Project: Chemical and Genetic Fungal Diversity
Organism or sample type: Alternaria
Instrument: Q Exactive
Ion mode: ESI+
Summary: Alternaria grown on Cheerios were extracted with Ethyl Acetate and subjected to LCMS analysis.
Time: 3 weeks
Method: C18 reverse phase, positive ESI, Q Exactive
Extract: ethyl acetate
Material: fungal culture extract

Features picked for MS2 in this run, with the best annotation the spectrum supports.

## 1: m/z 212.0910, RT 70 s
57.0336,20 (C3H5O+);67.0541,18 (C5H7+);81.0333,20 (C5H5O+);83.0489,30 (C5H7O+);85.0645,28 (C5H9O+);95.0488,61 (C6H7O+);97.0281,24 (C5H5O2+);99.0437,40 (C5H7O2+);109.0281,21 (C6H5O2+);113.0593,59 (C6H9O2+ (loss of C4H5NO2));123.0437,33 (C7H7O2+ (loss of C3H7NO2));125.0229,51 (C6H5O3+ (loss of C4H9NO));133.0644,20 (C9H9O+ (loss of CH5NO3));137.0593,23 (C8H9O2+ (loss of C2H5NO2));151.0746,100 (C9H11O2+ (loss of CH3NO2));172.0962,89;179.0697,69;197.0796,50
The ion is C10H14NO4+.

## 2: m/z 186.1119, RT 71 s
57.0700,100 (C4H9+);70.0650,53 (C4H8N+);79.0540,35 (C6H7+);81.0696,44 (C6H9+);85.0281,51 (C4H5O2+);85.0645,21 (C5H9O+);93.0696,23 (C7H9+ (loss of C2H7NO3));97.1009,31 (C7H13+ (loss of C2H3NO3));102.0547,84 (C4H8NO2+ (loss of C5H8O));102.0910,93 (C5H12NO+ (loss of C4H4O2));107.0852,81 (C8H11+ (loss of CH5NO3));121.1008,32;125.0594,21 (C7H9O2+ (loss of C2H7NO));125.0957,77 (C8H13O+ (loss of CH3NO2));140.0699,35 (C7H10NO2+ (loss of C2H6O));143.1062,36 (C8H15O2+ (loss of HNCO));149.0957,22;167.1061,21
The ion is C9H16NO3+.

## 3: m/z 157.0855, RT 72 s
55.0180,10 (C3H3O+);55.0544,8 (C4H7+);58.0652,8;69.0697,10 (C5H9+ (loss of C3H4O3));73.0282,7 (C3H5O2+ (loss of C5H8O));79.0540,17 (C6H7+ (loss of C2H6O3));83.0489,7 (C5H7O+ (loss of C3H6O2));83.0852,15 (C6H11+ (loss of C2H2O3));93.0696,27 (C7H9+ (loss of CH2O2 + H2O));95.0489,22 (C6H7O+ (loss of C2H6O2));97.0281,8 (C5H5O2+ (loss of C3H8O));97.0645,35 (C6H9O+ (loss of C2H4O2));101.0230,44 (C4H5O3+ (loss of C4H8));111.0438,8 (C6H7O2+ (loss of C2H6O));111.0801,80 (C7H11O+ (loss of CH2O2));121.0644,15 (C8H9O+ (loss of 2 H2O));139.0749,100 (C8H11O2+ (loss of H2O));157.0854,17 (C8H13O3+ precursor)
Likely formula C8H12O3 ([M+H]+, ion C8H13O3+).

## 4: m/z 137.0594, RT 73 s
55.0180,2;67.0541,4 (C5H7+ (loss of C3H2O2));79.0540,5 (C6H7+ (loss of C2H2O2));80.0492,6;81.0333,2;81.0696,11 (C6H9+ (loss of C2O2));91.0539,41 (C7H7+ (loss of CH2O2));92.0573,3;95.0488,23 (C6H7O+ (loss of C2H2O));108.0441,11;109.0281,5 (C6H5O2+ (loss of C2H4));109.0644,8 (C7H9O+ (loss of CO));110.0597,2;119.0488,100 (C8H7O+ (loss of H2O));120.0439,3;120.0522,7;127.0386,3;137.0592,19 (C8H9O2+ precursor)
The ion is C8H9O2+.

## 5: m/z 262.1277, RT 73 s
79.0540,13 (C6H7+);81.0696,13 (C6H9+);95.0489,19 (C6H7O+);97.0282,22 (C5H5O2+);97.0646,12 (C6H9O+);99.0438,14 (C5H7O2+);107.0489,13 (C7H7O+);115.0750,11 (C6H11O2+);121.0281,59 (C7H5O2+);135.0436,12 (C8H7O2+);139.0386,23 (C7H7O3+);153.0542,100 (C8H9O3+);177.0543,18 (C10H9O3+ (loss of CH11NO3));177.0905,20;181.0852,16 (C10H13O3+ (loss of CH7NO3));205.0852,16;217.0851,13;221.0780,14
Likely formula C11H16O6 ([M+NH4]+, ion C11H20NO6+).

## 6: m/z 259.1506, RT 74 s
151.0722,20;163.0725,4 (C6H7N6+ (loss of C3H12O3));165.0878,100 (C6H9N6+ (loss of C3H10O3));166.0921,3;195.0984,61 (C7H11N6O+ (loss of C2H8O2));196.1017,2;203.0697,5;227.1244,17 (C8H15N6O2+ (loss of CH4O));231.0645,11;241.0473,3
Likely formula C9H18N6O3 ([M+H]+, ion C9H19N6O3+). Class: Triazines.
Ranked candidates for C9H18N6O3 [M+H]+: COCNc1nc(NCOC)nc(NCOC)n1 (45%) | COCNc1nc(N)nc(N(COC)COC)n1 (24%) | not listed (31%)

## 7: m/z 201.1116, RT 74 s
55.0544,36 (C4H7+);71.0490,34 (C4H7O+);81.0697,84 (C6H9+);83.0489,34 (C5H7O+);85.0282,100 (C4H5O2+);93.0697,42 (C7H9+);95.0853,39 (C7H11+);97.0646,47 (C6H9O+);99.0802,46 (C6H11O+);113.0594,52 (C6H9O2+ (loss of C4H8O2));119.0852,44 (C9H11+ (loss of CH6O4));123.0800,44 (C8H11O+ (loss of C2H6O3));131.9739,34;137.0958,79 (C9H13O+ (loss of CH2O2 + H2O));139.0750,52 (C8H11O2+ (loss of C2H6O2));141.0905,37 (C8H13O2+ (loss of C2H4O2));165.0906,89 (C10H13O2+ (loss of 2 H2O));183.1019,65 (C10H15O3+ (loss of H2O))
The ion is C10H17O4+.

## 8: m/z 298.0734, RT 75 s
130.0648,9 (C9H8N+);164.0522,7 (C9H10NS+);173.0830,9;176.0700,2;180.0473,2;192.0473,3;194.0265,2;195.0343,3;206.0628,47 (C11H12NOS+ (loss of C2H4O4));207.0662,3;210.0576,7 (C10H12NO2S+ (loss of C3H4O3));234.0576,7 (C12H12NO2S+ (loss of CH2O2 + H2O));238.0525,4;252.0681,100 (C12H14NO3S+ (loss of CH2O2));253.0713,7;280.0630,3;298.0733,35 (C13H16NO5S+ precursor)
Likely formula C13H15NO5S ([M+H]+, ion C13H16NO5S+).

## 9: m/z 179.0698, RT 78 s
57.0336,9 (C3H5O+);69.0334,23 (C4H5O+);79.0540,11 (C6H7+);91.0539,7 (C7H7+ (loss of C3H4O3));95.0488,52 (C6H7O+ (loss of C4H4O2));105.0696,40 (C8H9+ (loss of C2H2O3));107.0488,31 (C7H7O+ (loss of C3H4O2));109.0281,20 (C6H5O2+ (loss of C4H6O));109.0644,8 (C7H9O+ (loss of C3H2O2));119.0487,15 (C8H7O+ (loss of C2H4O2));123.0072,32;123.0436,11 (C7H7O2+ (loss of C3H4O));133.0644,45 (C9H9O+ (loss of CH2O2));135.0436,69 (C8H7O2+ (loss of C2H4O));137.0593,21 (C8H9O2+ (loss of C2H2O));151.0749,22 (C9H11O2+ (loss of CO));161.0591,59 (C10H9O2+ (loss of H2O));179.0695,100 (C10H11O3+ precursor)
The ion is C10H11O3+.

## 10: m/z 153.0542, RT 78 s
79.0540,100 (C6H7+ (loss of C2H2O3));81.0333,33 (C5H5O+ (loss of C3H4O2));81.0696,14 (C6H9+ (loss of C2O3));83.0489,23 (C5H7O+ (loss of C3H2O2));93.0696,19;95.0489,26 (C6H7O+ (loss of C2H2O2));97.0645,18 (C6H9O+ (loss of C2O2));107.0488,89 (C7H7O+ (loss of CH2O2));107.0852,19;110.0597,69;111.0437,19 (C6H7O2+ (loss of C2H2O));121.0280,83 (C7H5O2+ (loss of CH4O));125.0593,22 (C7H9O2+ (loss of CO));135.0436,79 (C8H7O2+ (loss of H2O));135.0801,14;135.0912,26;136.0388,50;153.0542,42 (C8H9O3+ precursor)
The ion is C8H9O3+.

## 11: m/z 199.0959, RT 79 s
69.0698,11 (C5H9+);83.0124,12 (C4H3O2+);97.0281,18 (C5H5O2+);100.0390,12;111.0800,17 (C7H11O+ (loss of C3H4O3));115.0386,17 (C5H7O3+ (loss of C5H8O));115.0750,23 (C6H11O2+ (loss of C4H4O2));121.0644,12 (C8H9O+ (loss of C2H6O3));125.0230,60 (C6H5O3+ (loss of C4H10O));125.0593,36 (C7H9O2+ (loss of C3H6O2));135.0801,18 (C9H11O+ (loss of CH2O2 + H2O));139.0386,42 (C7H7O3+ (loss of C3H8O));139.0750,32 (C8H11O2+ (loss of C2H4O2));142.0495,49;153.0905,100 (C9H13O2+ (loss of CH2O2));154.0940,19;180.1013,30;181.0854,56 (C10H13O3+ (loss of H2O))
Likely formula C10H14O4 ([M+H]+, ion C10H15O4+).

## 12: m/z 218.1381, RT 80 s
57.0336,22 (C3H5O+);67.0541,24 (C5H7+);79.0541,22 (C6H7+);81.0697,27 (C6H9+);85.0282,23 (C4H5O2+);85.0646,100 (C5H9O+);86.0679,18;93.0697,25 (C7H9+);99.0802,33 (C6H11O+);111.0801,33 (C7H11O+);121.0644,18 (C8H9O+ (loss of C2H11NO3));123.0800,23 (C8H11O+ (loss of C2H9NO3));137.0958,21 (C9H13O+ (loss of CH7NO3));139.0750,40 (C8H11O2+ (loss of C2H9NO2));141.0907,19 (C8H13O2+ (loss of C2H7NO2));165.0905,34 (C10H13O2+ (loss of 2 H2O + NH3));181.0855,18;183.1012,67 (C10H15O3+ (loss of H2O + NH3))
The ion is C10H20NO4+.

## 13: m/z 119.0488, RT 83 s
65.0385,5 (C5H5+ (loss of C3H2O));91.0539,100 (C7H7+ (loss of CO));92.0491,5;92.0573,5;95.0488,2;117.0695,4;119.0488,51 (C8H7O+ precursor)
The ion is C8H7O+.

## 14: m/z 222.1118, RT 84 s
86.0597,13 (C4H8NO+);91.0539,11 (C7H7+);97.0883,58;108.0441,22 (C6H6NO+);109.0281,12 (C6H5O2+);111.0437,24 (C6H7O2+);117.0695,21 (C9H9+);119.0489,11 (C8H7O+);126.0546,31 (C6H8NO2+ (loss of C6H8O));134.0960,14 (C9H12N+ (loss of C3H4O3));135.0800,48 (C9H11O+ (loss of C3H5NO2));139.0988,13;145.0644,25 (C10H9O+ (loss of C2H7NO2));162.0908,42 (C10H12NO+ (loss of C2H4O2));163.0748,35 (C10H11O2+ (loss of C2H5NO));180.1013,86 (C10H14NO2+ (loss of C2H2O));181.0853,21 (C10H13O3+ (loss of C2H3N));222.1117,100 (C12H16NO3+ precursor)
The ion is C12H16NO3+.

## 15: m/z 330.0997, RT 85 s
57.0335,4 (C3H5O+);71.0490,5 (C4H7O+);89.0595,21 (C4H9O2+);95.0489,3;121.0282,3;130.0647,4 (C9H8N+);173.0830,5;180.0483,2;196.0422,11 (C9H10NO2S+);206.0629,28 (C11H12NOS+);210.0581,3;234.0578,4;242.0477,8 (C10H12NO4S+ (loss of C4H8O2));252.0681,100 (C12H14NO3S+ (loss of C2H6O3));253.0716,8;280.0624,4;298.0734,58 (C13H16NO5S+ (loss of CH4O));299.0759,6
Likely formula C14H19NO6S ([M+H]+, ion C14H20NO6S+).

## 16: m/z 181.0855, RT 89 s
67.0542,14 (C5H7+);69.0334,14 (C4H5O+);79.0540,26 (C6H7+);83.0489,12 (C5H7O+ (loss of C5H6O2));91.0540,14 (C7H7+ (loss of C3H6O3));93.0697,28 (C7H9+ (loss of C3H4O3));95.0489,34 (C6H7O+ (loss of C4H6O2));97.0282,32 (C5H5O2+ (loss of C5H8O));107.0489,27 (C7H7O+ (loss of C3H6O2));107.0852,27 (C8H11+ (loss of C2H2O3));111.0437,14 (C6H7O2+ (loss of C4H6O));117.0695,23 (C9H9+ (loss of CH2O2 + H2O));121.0645,52 (C8H9O+ (loss of C2H4O2));135.0800,100 (C9H11O+ (loss of CH2O2));137.0593,10 (C8H9O2+ (loss of C2H4O));145.0644,12 (C10H9O+ (loss of 2 H2O));163.0748,34 (C10H11O2+ (loss of H2O));181.0853,35 (C10H13O3+ precursor)
The ion is C10H13O3+.

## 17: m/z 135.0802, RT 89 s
53.0388,3;55.0180,13 (C3H3O+ (loss of C6H8));67.0542,4 (C5H7+ (loss of C4H4O));69.0334,2;79.0540,67 (C6H7+ (loss of C3H4O));80.0573,3;91.0540,12 (C7H7+ (loss of C2H4O));93.0696,6 (C7H9+ (loss of C2H2O));95.0489,7 (C6H7O+ (loss of C3H4));105.0697,4 (C8H9+ (loss of CH2O));107.0489,90 (C7H7O+ (loss of C2H4));107.0852,14 (C8H11+ (loss of CO));108.0441,2;108.0522,5;109.0645,2;115.0539,5;117.0695,17 (C9H9+ (loss of H2O));135.0803,100 (C9H11O+ precursor)
The ion is C9H11O+.

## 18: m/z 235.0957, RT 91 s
56.9649,7;95.0853,6 (C7H11+);161.0956,17 (C11H13O+ (loss of C2H2O3));174.0670,12 (C11H10O2+•);175.0749,35 (C11H11O2+ (loss of C2H4O2));175.1106,8;185.0593,16 (C12H9O2+ (loss of CH6O2));189.0067,9;189.0905,37 (C12H13O2+ (loss of CH2O2));189.1263,7;191.0697,37 (C11H11O3+ (loss of C2H4O));193.0471,36;207.0643,18 (C11H11O4+ (loss of C2H4));213.0062,10;217.0529,8;217.0851,100 (C13H13O3+ (loss of H2O));218.0905,7;235.0958,95 (C13H15O4+ precursor)
Likely formula C13H14O4 ([M+H]+, ion C13H15O4+).

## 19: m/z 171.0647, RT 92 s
56.9649,6;67.0542,2;79.0540,9 (C6H7+ (loss of C2H4O4));81.0696,11 (C6H9+ (loss of C2H2O4));84.0805,2;89.0706,3;97.0281,2;107.0488,7 (C7H7O+ (loss of CH2O2 + H2O));125.0229,100 (C6H5O3+ (loss of C2H6O));125.0589,2;126.0262,4;126.0908,3;130.0859,4;135.0436,36 (C8H7O2+ (loss of 2 H2O));136.0470,2;153.0541,70 (C8H9O3+ (loss of H2O));154.0575,3;171.0658,2 (C8H11O4+ precursor)
Likely formula C8H10O4 ([M+H]+, ion C8H11O4+).

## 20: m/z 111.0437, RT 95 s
55.0180,35 (C3H3O+ (loss of C3H4O));55.0544,45 (C4H7+ (loss of C2O2));65.0386,45 (C5H5+ (loss of CH2O2));67.0542,100 (C5H7+ (loss of CO2));68.0494,7;68.0574,4;69.0334,3;69.0698,3;83.0489,90 (C5H7O+ (loss of CO));84.0521,3;87.0038,22;88.0039,3;91.0539,3;93.0332,33 (C6H5O+ (loss of H2O));93.0696,6;94.0285,2;96.0090,3;111.0437,87 (C6H7O2+ precursor)
The ion is C6H7O2+.

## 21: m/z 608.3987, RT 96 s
58.0653,21 (C3H8N+);70.0651,5 (C4H8N+);86.0597,5 (C4H8NO+);100.1117,13 (C6H14N+);114.0548,28 (C5H8NO2+);157.0965,48 (C7H13N2O2+);175.1068,15 (C7H15N2O3+);182.1169,4;194.1171,100 (C11H16NO2+);212.1277,11 (C11H18NO3+);215.0278,5;271.1648,13 (C13H23N2O4+);340.2209,12;368.2520,9;453.3057,61 (C23H41N4O5+);454.3118,6;481.2989,31;608.4000,12 (C31H54N5O7+ precursor)
Likely formula C31H53N5O7 ([M+H]+, ion C31H54N5O7+). Class: Peptidomimetics.
Ranked candidates for C31H53N5O7 [M+H]+: CCC(C)C1NC(=O)C2CCCN2C(=O)C(C(C)CC)OC(=O)CCNC(=O)C(C)N(C)C(=O)C(C(C)CC)N(C)C1=O (7%) | CCC(C)C1N=C(O)C2CCCN2C(=O)C(CC(C)C)OC(=O)CCN=C(O)C(C)N(C)C(=O)C(C(C)CC)N(C)C1=O (6%) | not listed (87%)

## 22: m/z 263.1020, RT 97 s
67.0542,3;81.0697,6 (C6H9+);91.0539,43 (C7H7+);95.0853,6 (C7H11+);109.1009,4;120.0804,4;130.0647,16 (C9H8N+);147.0910,3;157.0756,8 (C10H9N2+);158.0594,4 (C10H8NO+);175.0861,50 (C10H11N2O+ (loss of C3H4O3));203.0810,69 (C11H11N2O2+ (loss of C2H4O2));204.0843,4;221.0775,7;245.0914,100 (C13H13N2O3+ (loss of H2O));245.2254,6;246.0949,6;263.1001,7 (C13H15N2O4+ precursor)
Likely formula C13H14N2O4 ([M+H]+, ion C13H15N2O4+). Class: Carboxylic acids and derivatives.
Ranked candidates for C13H14N2O4 [M+H]+: O=C(O)CC1NC(=O)C(Cc2ccccc2)NC1=O (46%) | not listed (54%)

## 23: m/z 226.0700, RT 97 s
89.0231,6 (C3H5O3+);110.0597,100 (C6H8NO+);125.0706,6;134.0597,6 (C8H8NO+ (loss of C2H4O4));139.0750,6 (C8H11O2+ (loss of C2HNO3));151.0723,35;152.0702,6 (C8H10NO2+ (loss of C2H2O3));165.0880,45;167.0696,9 (C9H11O3+ (loss of CHNO2));172.0388,82 (C10H6NO2+ (loss of 3 H2O));173.0423,6;180.0649,31 (C9H10NO3+ (loss of CH2O2));181.0969,8;190.0493,76 (C10H8NO3+ (loss of 2 H2O));195.0985,9;208.0598,59 (C10H10NO4+ (loss of H2O));209.1163,18;226.0707,11 (C10H12NO5+ precursor)
Likely formula C10H11NO5 ([M+H]+, ion C10H12NO5+).
Ranked candidates for C10H11NO5 [M+H]+: O=C(O)CC(O)C(=O)Nc1ccccc1O (in silico) (7%) | O=C(CC(O)C(=O)O)Nc1ccccc1O (in silico) (3%) | not listed (90%)

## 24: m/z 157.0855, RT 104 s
58.0653,24;67.0542,26 (C5H7+ (loss of C3H6O3));69.0698,27 (C5H9+ (loss of C3H4O3));79.0177,30 (C5H3O+ (loss of C3H10O2));83.0489,37 (C5H7O+ (loss of C3H6O2));93.0332,28 (C6H5O+ (loss of C2H8O2));93.0696,35 (C7H9+ (loss of CH2O2 + H2O));95.0489,100 (C6H7O+ (loss of C2H6O2));96.0522,33;97.0282,35 (C5H5O2+ (loss of C3H8O));97.0646,77 (C6H9O+ (loss of C2H4O2));101.0231,37 (C4H5O3+ (loss of C4H8));111.0438,63 (C6H7O2+ (loss of C2H6O));111.0801,81 (C7H11O+ (loss of CH2O2));115.9637,27;128.1067,24;139.0387,33;139.0750,84 (C8H11O2+ (loss of H2O))
Level 4: C8H13O3+.

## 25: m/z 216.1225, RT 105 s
67.0542,25 (C5H7+);69.0334,29 (C4H5O+);79.0540,44 (C6H7+);81.0333,31 (C5H5O+);83.0489,68 (C5H7O+);85.0646,30 (C5H9O+);93.0333,30 (C6H5O+);95.0489,78 (C6H7O+);107.0488,38 (C7H7O+);107.0853,41 (C8H11+);111.0438,30 (C6H7O2+);117.0695,25 (C9H9+ (loss of CH9NO4));135.0801,63 (C9H11O+ (loss of CH7NO3));137.0594,37 (C8H9O2+ (loss of C2H9NO2));139.0387,31 (C7H7O3+ (loss of C3H11NO));151.0749,24 (C9H11O2+ (loss of CH7NO2));163.0749,100 (C10H11O2+ (loss of 2 H2O + NH3));181.0855,39 (C10H13O3+ (loss of H2O + NH3))
Likely formula C10H14O4 ([M+NH4]+, ion C10H18NO4+).

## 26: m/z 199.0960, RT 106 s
83.0125,11 (C4H3O2+);95.0489,38 (C6H7O+);97.0282,20 (C5H5O2+);100.0391,11;111.0801,18 (C7H11O+ (loss of C3H4O3));115.0387,18 (C5H7O3+ (loss of C5H8O));121.0645,16 (C8H9O+ (loss of C2H6O3));125.0230,64 (C6H5O3+ (loss of C4H10O));125.0594,35 (C7H9O2+ (loss of C3H6O2));135.0801,29 (C9H11O+ (loss of CH2O2 + H2O));139.0386,46 (C7H7O3+ (loss of C3H8O));139.0750,33 (C8H11O2+ (loss of C2H4O2));142.0495,49;153.0906,100 (C9H13O2+ (loss of CH2O2));154.0939,18;163.0748,12 (C10H11O2+ (loss of 2 H2O));180.1014,28;181.0855,64 (C10H13O3+ (loss of H2O))
Likely formula C10H14O4 ([M+H]+, ion C10H15O4+).

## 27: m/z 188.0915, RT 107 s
56.9649,4;57.0700,5 (C4H9+);67.0542,3;81.0696,7 (C6H9+);83.0852,4 (C6H11+);88.0213,3;97.1009,7 (C7H13+ (loss of CHNO4));113.9633,6;123.0801,5;125.0230,16 (C6H5O3+ (loss of C2H9NO));125.0958,8;131.9739,5;135.0438,6 (C8H7O2+ (loss of 2 H2O + NH3));151.0750,3;153.0542,100 (C8H9O3+ (loss of H2O + NH3));154.0575,5;170.0264,19;171.0647,4
Likely formula C8H10O4 ([M+NH4]+, ion C8H14NO4+). Class: Furans.

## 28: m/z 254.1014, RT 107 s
81.0697,28 (C6H9+);91.0540,12 (C7H7+);93.0696,5 (C7H9+);95.0853,21 (C7H11+);105.0696,13 (C8H9+);123.0436,9 (C7H7O2+);123.0801,14 (C8H11O+);151.0751,5 (C9H11O2+);167.0333,5 (C8H7O4+ (loss of C4H9NO));190.0856,9 (C11H12NO2+ (loss of CH2O2 + H2O));193.0489,7 (C10H9O4+ (loss of C2H7NO));195.0645,28 (C10H11O4+ (loss of C2H5NO));213.0751,100 (C10H13O5+ (loss of C2H3N));214.0785,5;218.0805,25 (C12H12NO3+ (loss of 2 H2O));235.0573,6;236.0376,5;254.1023,10 (C12H16NO5+ precursor)
The ion is C12H16NO5+.

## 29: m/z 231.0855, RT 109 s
71.0490,36 (C4H7O+);73.0282,19 (C3H5O2+);83.0125,24 (C4H3O2+);83.0489,46 (C5H7O+);85.0282,36 (C4H5O2+);95.0488,31 (C6H7O+);97.0282,33 (C5H5O2+);99.0438,21 (C5H7O2+);109.0281,55 (C6H5O2+);111.0437,52 (C6H7O2+);121.0281,54 (C7H5O2+);121.0644,36 (C8H9O+);123.0437,26 (C7H7O2+);139.0386,71 (C7H7O3+ (loss of C3H8O3));149.0593,45 (C9H9O2+ (loss of CH6O4));151.0385,100 (C8H7O3+ (loss of C2H8O3));177.0541,45 (C10H9O3+ (loss of 3 H2O));213.0748,28 (C10H13O5+ (loss of H2O))
Ion C10H15O6+; neutral C10H14O6, RDBE 4; structure open.
